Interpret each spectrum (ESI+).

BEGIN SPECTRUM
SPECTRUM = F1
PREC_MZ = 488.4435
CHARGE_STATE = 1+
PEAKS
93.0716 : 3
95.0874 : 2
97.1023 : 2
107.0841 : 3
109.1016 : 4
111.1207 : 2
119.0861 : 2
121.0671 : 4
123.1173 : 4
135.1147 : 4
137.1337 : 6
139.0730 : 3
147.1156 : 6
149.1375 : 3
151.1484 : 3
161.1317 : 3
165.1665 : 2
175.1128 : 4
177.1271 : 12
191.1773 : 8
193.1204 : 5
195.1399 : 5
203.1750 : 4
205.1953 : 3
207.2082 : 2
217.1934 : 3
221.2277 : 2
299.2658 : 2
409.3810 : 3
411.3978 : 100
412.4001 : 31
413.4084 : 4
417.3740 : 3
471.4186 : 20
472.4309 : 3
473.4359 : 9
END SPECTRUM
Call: C32H58NO2+; most likely C32H54O2 as [M+NH4]+. No structure assigned. Retention 19.2 min.
Peaks: 109.1016 C8H13+; 137.1337 C10H17+; 147.1156 C11H15+; 175.1128 C12H15O+; 177.1271 C12H17O+; 191.1773 C14H23+; 193.1204 C12H17O2+; 411.3978 C30H51+ (C2H7NO2 lost); 413.4084 C30H53+ (C2H5NO2 lost); 471.4186 C32H55O2+ (NH3 lost)

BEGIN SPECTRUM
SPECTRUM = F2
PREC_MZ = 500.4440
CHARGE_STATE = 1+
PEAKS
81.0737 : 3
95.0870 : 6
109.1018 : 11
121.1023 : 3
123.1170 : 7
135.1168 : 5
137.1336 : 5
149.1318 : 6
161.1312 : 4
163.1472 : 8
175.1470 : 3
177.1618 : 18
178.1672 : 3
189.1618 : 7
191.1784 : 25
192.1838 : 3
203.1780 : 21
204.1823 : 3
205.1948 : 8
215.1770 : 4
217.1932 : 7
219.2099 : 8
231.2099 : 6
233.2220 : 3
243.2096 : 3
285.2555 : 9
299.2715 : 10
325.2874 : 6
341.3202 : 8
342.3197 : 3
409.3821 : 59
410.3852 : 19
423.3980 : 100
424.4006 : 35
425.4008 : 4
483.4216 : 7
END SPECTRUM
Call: C33H58NO2+; most likely C33H54O2 as [M+NH4]+. No structure assigned. Retention 19.3 min.
Peaks: 95.0870 C7H11+; 109.1018 C8H13+; 123.1170 C9H15+; 135.1168 C10H15+; 137.1336 C10H17+; 149.1318 C11H17+; 163.1472 C12H19+; 177.1618 C13H21+; 189.1618 C14H21+; 191.1784 C14H23+; 203.1780 C15H23+; 205.1948 C15H25+; 217.1932 C16H25+; 219.2099 C16H27+; 231.2099 C17H27+; 285.2555 C21H33+; 299.2715 C22H35+; 325.2874 C24H37+; 341.3202 C25H41+; 409.3821 C30H49+ (C3H9NO2 lost); 423.3980 C31H51+ (C2H7NO2 lost); 483.4216 C33H55O2+ (NH3 lost)

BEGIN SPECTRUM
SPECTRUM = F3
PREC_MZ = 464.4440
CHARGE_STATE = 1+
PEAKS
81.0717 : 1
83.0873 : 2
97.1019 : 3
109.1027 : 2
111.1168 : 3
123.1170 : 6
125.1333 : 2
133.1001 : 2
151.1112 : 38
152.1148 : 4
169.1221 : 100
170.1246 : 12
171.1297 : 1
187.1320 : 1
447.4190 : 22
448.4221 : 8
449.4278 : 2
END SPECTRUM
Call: Tentative composition C30H58NO2+. Retention 19.4 min.
Peaks: 123.1170 C9H15+; 151.1112 C10H15O+; 169.1221 C10H17O2+; 447.4190 C30H55O2+ (NH3 lost)

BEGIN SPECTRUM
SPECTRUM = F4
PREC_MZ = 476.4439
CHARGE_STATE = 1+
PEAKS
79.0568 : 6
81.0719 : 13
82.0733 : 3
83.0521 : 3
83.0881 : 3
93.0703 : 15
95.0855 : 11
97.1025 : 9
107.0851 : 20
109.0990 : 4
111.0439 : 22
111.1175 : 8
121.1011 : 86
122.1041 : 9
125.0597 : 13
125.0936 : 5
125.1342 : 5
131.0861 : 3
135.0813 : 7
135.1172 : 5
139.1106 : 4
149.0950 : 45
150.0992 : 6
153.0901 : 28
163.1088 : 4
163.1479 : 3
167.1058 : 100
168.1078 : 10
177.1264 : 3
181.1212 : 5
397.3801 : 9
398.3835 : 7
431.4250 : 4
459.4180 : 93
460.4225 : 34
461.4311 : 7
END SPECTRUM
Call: Precursor ion composition C31H58NO2+; no structure assigned. Retention 19.4 min.
Peaks: 93.0703 C7H9+; 95.0855 C7H11+; 97.1025 C7H13+; 107.0851 C8H11+; 111.0439 C6H7O2+; 111.1175 C8H15+; 121.1011 C9H13+; 125.0597 C7H9O2+; 135.0813 C9H11O+; 135.1172 C10H15+; 149.0950 C10H13O+; 153.0901 C9H13O2+; 167.1058 C10H15O2+; 181.1212 C11H17O2+; 397.3801 C29H49+ (C2H9NO2 lost); 431.4250 C30H55O+ (CH3NO lost); 459.4180 C31H55O2+ (NH3 lost)

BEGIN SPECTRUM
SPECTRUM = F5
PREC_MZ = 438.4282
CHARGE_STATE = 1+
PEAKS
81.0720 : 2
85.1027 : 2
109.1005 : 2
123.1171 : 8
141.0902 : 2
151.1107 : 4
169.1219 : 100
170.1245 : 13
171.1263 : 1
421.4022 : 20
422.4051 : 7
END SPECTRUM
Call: Precursor ion composition C28H56NO2+; no structure assigned. Retention 19.5 min.
Peaks: 123.1171 C9H15+; 169.1219 C10H17O2+; 421.4022 C28H53O2+ (NH3 lost)

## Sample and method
Organism or sample type: Euphorbia milii
Acquired on: Maxis II q-TOF
Preparation in this study: Plant extracts analysed on a Maxis II q-TOF with MS2 acquisition; solvent blanks and pooled QC injections interspersed.
Material: stem
Data set: Various plant parts
